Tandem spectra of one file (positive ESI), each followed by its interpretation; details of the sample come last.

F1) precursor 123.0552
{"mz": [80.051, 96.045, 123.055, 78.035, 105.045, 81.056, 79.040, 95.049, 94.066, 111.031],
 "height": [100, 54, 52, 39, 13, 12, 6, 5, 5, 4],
 "assignment": ["C5H6N+ loss of HNCO", "C5H6NO+ loss of HCN", "C6H7N2O+ (precursor)", "C5H4N+ loss of CH3NO", "C6H5N2+ loss of H2O", "", "", "", "", ""]}
-> Best structure, with high confidence: Nicotinamide, NC(=O)c1cccnc1 (C6H6N2O, [M+H]+). Class: Pyridines and derivatives. tR 21 s.
Structure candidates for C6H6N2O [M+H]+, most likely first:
  Nicotinamide, NC(=O)c1cccnc1 0.91
  something else 0.09

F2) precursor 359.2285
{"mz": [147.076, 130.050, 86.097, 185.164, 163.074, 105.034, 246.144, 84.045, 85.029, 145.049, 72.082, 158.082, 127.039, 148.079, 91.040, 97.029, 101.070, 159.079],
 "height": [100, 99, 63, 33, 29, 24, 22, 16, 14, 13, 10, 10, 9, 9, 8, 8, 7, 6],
 "assignment": ["C5H11N2O3+", "C5H8NO3+", "C5H12N+", "C10H21N2O+", "", "C7H5O+", "C10H20N3O4+", "C4H6NO+", "C4H5O2+", "", "C4H10N+", "C7H12NO3+", "C6H7O3+", "", "C3H7O3+", "C5H5O2+", "C4H9N2O+", "C6H11N2O3+"]}
-> C16H31N4O5+; most likely C16H30N4O5 as [M+H]+. No structure assigned. Class: Polypeptides. tR 28 s.
Structure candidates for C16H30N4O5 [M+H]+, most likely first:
  Val-Leu-Gln, CC(C)CC(NC(=O)C(N)C(C)C)C(=O)NC(CCC(N)=O)C(=O)O 0.08
  Val-Ile-Gln, CCC(C)C(NC(=O)C(N)C(C)C)C(=O)NC(CCC(N)=O)C(=O)O 0.05
  Leu-Val-Gln, CC(C)CC(N)C(=O)NC(C(=O)NC(CCC(N)=O)C(=O)O)C(C)C 0.03
  something else 0.84

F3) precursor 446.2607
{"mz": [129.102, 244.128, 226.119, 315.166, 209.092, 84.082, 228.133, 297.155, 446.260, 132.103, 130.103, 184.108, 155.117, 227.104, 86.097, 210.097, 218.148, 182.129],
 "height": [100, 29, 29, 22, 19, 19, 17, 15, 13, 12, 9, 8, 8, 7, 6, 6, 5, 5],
 "assignment": ["C6H13N2O+", "", "C10H16N3O3+", "C13H23N4O5+", "C10H13N2O3+", "C5H10N+", "", "C13H21N4O4+", "C19H36N5O7+ (precursor)", "C6H14NO2+", "", "C8H14N3O2+", "C8H15N2O+", "C10H15N2O4+", "C5H12N+", "", "C9H20N3O3+", "C9H16N3O+"]}
-> C19H36N5O7+; most likely C19H35N5O7 as [M+H]+. No structure assigned. tR 29 s.
Structure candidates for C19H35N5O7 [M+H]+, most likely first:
  CC(C)CC(NC(=O)C(C)NC(=O)C(CCCCN)NC(=O)C(N)CC(=O)O)C(=O)O (in silico) 0.12
  CCC(C)C(NC(=O)C(C)NC(=O)C(CCCCN)NC(=O)C(N)CC(=O)O)C(=O)O (in silico) 0.04
  something else 0.84

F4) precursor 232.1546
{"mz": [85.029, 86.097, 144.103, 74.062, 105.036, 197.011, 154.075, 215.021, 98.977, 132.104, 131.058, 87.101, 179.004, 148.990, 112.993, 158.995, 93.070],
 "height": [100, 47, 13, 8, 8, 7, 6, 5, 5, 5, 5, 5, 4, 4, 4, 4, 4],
 "assignment": ["C4H5O2+", "C5H12N+", "C7H14NO2+ loss of C4H8O2", "C3H8NO+", "", "", "", "", "", "", "", "", "", "", "", "", ""]}
-> The ion is C11H22NO4+. Class: Fatty Acyls. tR 45 s.

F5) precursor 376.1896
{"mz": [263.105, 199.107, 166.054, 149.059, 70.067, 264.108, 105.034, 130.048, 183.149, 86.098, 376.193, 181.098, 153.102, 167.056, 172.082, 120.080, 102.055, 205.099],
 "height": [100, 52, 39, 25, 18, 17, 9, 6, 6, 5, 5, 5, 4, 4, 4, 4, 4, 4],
 "assignment": ["C10H19N2O4S+", "C9H15N2O3+", "C5H12NO3S+", "C9H9O2+", "", "", "C7H5O+", "C5H8NO3+", "C10H19N2O+", "C5H12N+", "C16H30N3O5S+ (precursor)", "C9H13N2O2+", "C8H13N2O+", "", "", "C8H10N+", "C4H8NO2+", ""]}
-> C16H30N3O5S+; most likely C16H29N3O5S as [M+H]+. No structure assigned. Class: Polypeptides. tR 52 s.
Structure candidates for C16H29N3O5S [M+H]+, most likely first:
  CCC(C)C(N)C(=O)N1CCCC1C(=O)NC(CCS(C)=O)C(=O)O (in silico) 0.14
  CC(C)CC(N)C(=O)N1CCCC1C(=O)NC(CCS(C)=O)C(=O)O (in silico) 0.06
  something else 0.80

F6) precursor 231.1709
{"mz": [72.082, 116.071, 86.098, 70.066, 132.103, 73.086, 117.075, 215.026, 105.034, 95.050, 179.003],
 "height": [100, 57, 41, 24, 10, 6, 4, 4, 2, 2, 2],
 "assignment": ["C4H10N+", "C5H10NO2+", "C5H12N+", "C4H8N+", "C6H14NO2+ loss of C5H9NO", "", "", "", "", "", ""]}
-> The ion is C11H23N2O3+. Class: Carboxylic acids and derivatives. tR 71 s.

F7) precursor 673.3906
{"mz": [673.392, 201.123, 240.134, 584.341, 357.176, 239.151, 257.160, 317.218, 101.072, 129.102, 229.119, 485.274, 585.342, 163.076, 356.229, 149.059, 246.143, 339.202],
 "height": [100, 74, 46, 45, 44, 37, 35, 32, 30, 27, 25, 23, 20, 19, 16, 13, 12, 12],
 "assignment": ["C29H53N8O10+ (precursor)", "", "C11H18N3O3+", "C26H46N7O8+ loss of C3H7NO2", "", "", "", "", "C4H9N2O+", "C6H13N2O+", "", "", "", "C10H11O2+", "", "", "C10H20N3O4+", ""]}
-> C29H53N8O10+; most likely C29H52N8O10 as [M+H]+. No structure assigned. Class: Carboxylic acids and derivatives. tR 74 s.

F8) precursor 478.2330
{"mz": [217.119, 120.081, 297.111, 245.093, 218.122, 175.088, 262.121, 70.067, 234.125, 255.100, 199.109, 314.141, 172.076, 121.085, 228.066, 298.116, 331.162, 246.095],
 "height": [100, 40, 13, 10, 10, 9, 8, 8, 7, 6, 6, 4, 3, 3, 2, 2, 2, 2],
 "assignment": ["C9H17N2O4+", "C8H10N+", "", "C13H13N2O3+", "", "C10H11N2O+", "", "C4H8N+", "C12H16N3O2+", "", "C9H15N2O3+", "", "", "", "", "", "", ""]}
-> C22H32N5O7+; most likely C22H31N5O7 as [M+H]+. No structure assigned. Class: Polypeptides. tR 107 s.
Structure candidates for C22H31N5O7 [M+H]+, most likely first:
  CC(O)C(NC(=O)C1CCCN1C(=O)C(CC(N)=O)NC(=O)C(N)Cc1ccccc1)C(=O)O (in silico) 0.20
  something else 0.80

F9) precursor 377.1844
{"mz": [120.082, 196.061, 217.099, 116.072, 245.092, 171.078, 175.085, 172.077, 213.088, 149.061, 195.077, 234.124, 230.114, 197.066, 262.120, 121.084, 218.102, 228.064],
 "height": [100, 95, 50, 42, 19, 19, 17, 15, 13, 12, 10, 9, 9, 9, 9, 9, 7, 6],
 "assignment": ["C8H10N+", "C9H10NO4+", "C12H13N2O2+", "C5H10NO2+", "C13H13N2O3+", "C7H11N2O3+", "C10H11N2O+", "C11H10NO+", "C9H13N2O4+", "C9H9O2+", "C9H11N2O3+", "C12H16N3O2+", "C9H16N3O4+", "", "C13H16N3O3+", "", "", ""]}
-> C18H25N4O5+; most likely C18H24N4O5 as [M+H]+. No structure assigned. Class: Carboxylic acids and derivatives. tR 108 s.
Structure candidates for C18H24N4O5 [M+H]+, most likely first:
  Phe-Asn-Pro, NC(=O)CC(NC(=O)C(N)Cc1ccccc1)C(=O)N1CCCC1C(=O)O 0.49
  something else 0.51

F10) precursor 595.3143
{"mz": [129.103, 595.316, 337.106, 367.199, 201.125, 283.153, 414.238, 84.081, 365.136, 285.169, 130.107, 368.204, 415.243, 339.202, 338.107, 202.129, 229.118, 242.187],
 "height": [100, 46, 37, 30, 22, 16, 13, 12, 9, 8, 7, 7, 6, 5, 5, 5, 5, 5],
 "assignment": ["C6H13N2O+", "C27H43N6O9+ (precursor)", "C15H17N2O7+", "", "C9H17N2O3+", "", "", "C5H10N+", "C17H21N2O7+", "", "", "", "", "", "", "", "", "C12H24N3O2+"]}
-> C27H43N6O9+; most likely C27H42N6O9 as [M+H]+. No structure assigned. Class: Polypeptides. tR 125 s.

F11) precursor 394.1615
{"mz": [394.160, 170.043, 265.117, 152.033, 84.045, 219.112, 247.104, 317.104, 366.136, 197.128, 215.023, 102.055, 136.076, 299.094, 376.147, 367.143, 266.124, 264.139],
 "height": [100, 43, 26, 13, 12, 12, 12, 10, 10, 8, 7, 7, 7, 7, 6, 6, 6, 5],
 "assignment": ["C16H25N3NaO7+ (precursor)", "", "C11H18N2NaO4+", "", "C4H6NO+", "", "", "", "", "", "", "C4H8NO2+", "C8H10NO+", "", "C16H23N3NaO6+ loss of H2O", "", "C10H20NO7+", ""]}
-> C16H25N3NaO7+; most likely C16H25N3O7 as [M+Na]+. No structure assigned. Class: Polypeptides. tR 133 s.
Structure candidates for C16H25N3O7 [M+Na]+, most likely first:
  CCC(C)C(NC(=O)C1CCC(=O)N1)C(=O)NC(CCC(=O)O)C(=O)O (in silico) 0.14
  CC(C)CC(NC(=O)C1CCC(=O)N1)C(=O)NC(CCC(=O)O)C(=O)O (in silico) 0.06
  something else 0.80

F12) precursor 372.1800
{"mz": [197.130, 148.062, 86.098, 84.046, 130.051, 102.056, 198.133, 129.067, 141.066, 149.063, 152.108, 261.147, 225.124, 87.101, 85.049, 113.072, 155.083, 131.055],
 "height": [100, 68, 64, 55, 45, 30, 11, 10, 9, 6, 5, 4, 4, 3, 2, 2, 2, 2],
 "assignment": ["C10H17N2O2+", "C5H10NO4+", "C5H12N+", "C4H6NO+", "C5H8NO3+", "C4H8NO2+", "", "C5H9N2O2+", "C6H9N2O2+", "", "C9H14NO+", "C11H21N2O5+", "C11H17N2O3+", "", "", "", "", ""]}
-> C16H26N3O7+; most likely C16H25N3O7 as [M+H]+. No structure assigned. Class: Polypeptides. tR 136 s.
Structure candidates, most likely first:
  CC(C)CC(NC(=O)C1CCC(=O)N1)C(=O)NC(CCC(=O)O)C(=O)O as [M+H]+ (in silico) 0.15
  Glu-Leu-Glu, CC(C)CC(NC(=O)C(N)CCC(=O)O)C(=O)NC(CCC(=O)O)C(=O)O as [M+H-H2O]+ 0.10
  something else 0.75

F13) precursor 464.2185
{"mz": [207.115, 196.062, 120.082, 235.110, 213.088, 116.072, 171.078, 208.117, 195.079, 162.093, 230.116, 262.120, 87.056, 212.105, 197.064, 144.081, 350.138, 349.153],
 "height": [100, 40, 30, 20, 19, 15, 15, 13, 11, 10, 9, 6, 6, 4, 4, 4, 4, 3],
 "assignment": ["C11H15N2O2+", "", "C8H10N+", "", "C9H13N2O4+", "C5H10NO2+", "C7H11N2O3+", "", "C9H11N2O3+", "C10H12NO+", "", "C13H16N3O3+", "C3H7N2O+", "", "", "", "", ""]}
-> C21H30N5O7+; most likely C21H29N5O7 as [M+H]+. No structure assigned. Class: Polypeptides. tR 144 s.
Structure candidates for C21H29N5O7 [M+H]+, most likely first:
  NC(=O)CC(NC(=O)C(Cc1ccccc1)NC(=O)C(N)CO)C(=O)N1CCCC1C(=O)O (in silico) 0.22
  something else 0.78

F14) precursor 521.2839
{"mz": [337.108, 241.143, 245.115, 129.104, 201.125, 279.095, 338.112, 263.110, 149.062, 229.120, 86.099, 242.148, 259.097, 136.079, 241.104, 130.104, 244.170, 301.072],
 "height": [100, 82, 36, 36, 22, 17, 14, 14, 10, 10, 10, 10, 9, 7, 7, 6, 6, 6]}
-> Not annotated. tR 161 s.

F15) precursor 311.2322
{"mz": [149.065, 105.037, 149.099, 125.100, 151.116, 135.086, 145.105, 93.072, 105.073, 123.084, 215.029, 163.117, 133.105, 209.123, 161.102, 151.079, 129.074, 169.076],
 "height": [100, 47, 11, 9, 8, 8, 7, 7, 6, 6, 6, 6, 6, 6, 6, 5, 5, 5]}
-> Unknown. tR 264 s.

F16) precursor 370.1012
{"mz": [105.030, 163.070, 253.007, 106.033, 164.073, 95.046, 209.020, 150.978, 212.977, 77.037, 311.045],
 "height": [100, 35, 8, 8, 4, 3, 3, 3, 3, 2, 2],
 "assignment": ["C2H5N2O3+", "", "C10H6FN2O3S+", "", "", "", "", "", "", "", ""]}
-> C16H18F2N3O3S+ fits the precursor and fragments; [M+H]+ of C16H17F2N3O3S. Structure not assigned. tR 407 s.

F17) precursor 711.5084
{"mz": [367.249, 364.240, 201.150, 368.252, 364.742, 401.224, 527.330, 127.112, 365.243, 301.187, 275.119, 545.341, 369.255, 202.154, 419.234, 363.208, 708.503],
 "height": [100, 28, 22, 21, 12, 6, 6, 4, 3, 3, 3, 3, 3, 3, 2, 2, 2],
 "assignment": ["", "", "C11H21O3+", "", "", "", "", "", "", "", "", "", "", "", "", "", ""]}
-> The ion is C38H72NaO10+. Class: Glycerolipids. tR 465 s.

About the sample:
Species: Homo sapiens
Mass spectrometer: maXis
Preparation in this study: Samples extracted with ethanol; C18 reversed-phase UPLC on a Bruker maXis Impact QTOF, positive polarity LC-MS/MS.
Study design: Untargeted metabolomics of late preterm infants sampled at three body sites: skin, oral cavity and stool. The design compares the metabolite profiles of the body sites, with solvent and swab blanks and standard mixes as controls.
Clinical group: healthy late preterm infant
Material: oral cavity swab
Method: C18 RP-UPLC maXis Impact positive mode
